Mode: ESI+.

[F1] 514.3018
107.0859 2 / 159.1160 2 / 173.1324 3 / 217.1227 3 / 243.1377 4 / 253.1949 40 [C19H25+] / 271.2054 100 [C19H27O+] / 281.1887 4 / 288.6928 2 / 299.2006 76 / 317.2103 11 [C20H29O3+] / 356.2653 2 / 443.2431 7 [C26H35O6+] / 461.2540 6 [C26H37O7+]
-> Likely formula C26H40O9 ([M+NH4]+, ion C26H44NO9+). Confidence 0.95. It comes off at 371 s.

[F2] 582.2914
85.0289 10 [C4H5O2+] / 97.0288 6 [C5H5O2+] / 105.0126 2 / 105.0184 13 [C3H5O4+] / 109.0285 6 [C6H5O2+] / 110.8423 2 / 127.0392 18 [C6H7O3+] / 145.0495 6 [C6H9O4+] / 147.1167 5 [C11H15+] / 159.0276 2 / 168.9474 3 / 213.0396 7 [C9H9O6+] / 231.0500 5 [C9H11O7+] / 249.0594 3 / 269.1901 6 [C19H25O+] / 281.1907 7 [C20H25O+] / 299.2006 28 [C20H27O2+] / 317.2109 100 [C20H29O3+] / 334.6762 6 / 334.7202 7 / 461.5110 3 / 516.5063 2
-> Likely formula C29H40O11 ([M+NH4]+, ion C29H44NO11+). Confidence 0.96. It comes off at 375 s.

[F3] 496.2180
55.0186 35 [C3H3O+] / 79.0547 33 [C6H7+] / 81.0340 25 [C5H5O+] / 85.0290 20 [C4H5O2+] / 91.0547 77 [C7H7+] / 105.0702 30 [C8H9+] / 115.0544 47 [C9H7+] / 117.0700 46 [C9H9+] / 127.0391 25 [C6H7O3+] / 128.0622 100 [C10H8+•] / 129.0700 84 [C10H9+] / 141.0698 33 [C11H9+] / 142.0775 36 [C11H10+•] / 143.0856 85 [C11H11+] / 153.0698 27 [C12H9+] / 154.0775 24 [C12H10+•] / 155.0854 26 [C12H11+] / 157.1011 24 [C12H13+] / 165.0699 56 [C13H9+] / 167.0855 48 [C13H11+] / 171.0803 50 [C12H11O+] / 195.1167 51 [C15H15+]
-> Likely formula C24H30O10 ([M+NH4]+, ion C24H34NO10+). Confidence 0.99. It comes off at 378 s.

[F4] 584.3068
85.0289 14 [C4H5O2+] / 87.0082 3 / 97.0288 6 [C5H5O2+] / 99.0444 2 / 105.0185 11 [C3H5O4+] / 109.0286 6 [C6H5O2+] / 127.0390 21 [C6H7O3+] / 145.0496 13 [C6H9O4+] / 159.0286 6 [C6H7O5+] / 173.1324 2 / 213.0389 2 / 217.1588 3 / 227.1423 3 / 231.0496 7 [C9H11O7+] / 239.1791 7 [C18H23+] / 241.1947 9 [C18H25+] / 255.2103 7 [C19H27+] / 257.1897 2 / 265.1954 8 [C20H25+] / 283.2054 100 [C20H27O+] / 301.2160 65 [C20H29O2+] / 319.2264 88 [C20H31O3+]
-> Likely formula C29H42O11 ([M+NH4]+, ion C29H46NO11+). Confidence 0.98. It comes off at 378 s.

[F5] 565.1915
85.0289 4 / 121.0649 17 [C8H9O+] / 127.0391 5 [C6H7O3+] / 163.0752 8 [C10H11O2+] / 167.0702 100 [C9H11O3+] / 191.0704 2 / 209.0807 3 / 233.0807 4 / 275.0913 3 / 299.1274 12 [C18H19O4+] / 317.1379 6 [C18H21O5+] / 379.1019 3
-> Ion formula C27H33O13+; adduct and structure open. Confidence 0.98. It comes off at 378 s.

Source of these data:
Organism: Helianthus tuberosus
Acquired on: Orbitrap Fusion
Study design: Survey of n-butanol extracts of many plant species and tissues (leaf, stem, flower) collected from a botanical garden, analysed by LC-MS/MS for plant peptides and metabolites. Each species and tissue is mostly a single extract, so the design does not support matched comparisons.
Material: leaf
Setting: botanical garden, adult live plants
Project: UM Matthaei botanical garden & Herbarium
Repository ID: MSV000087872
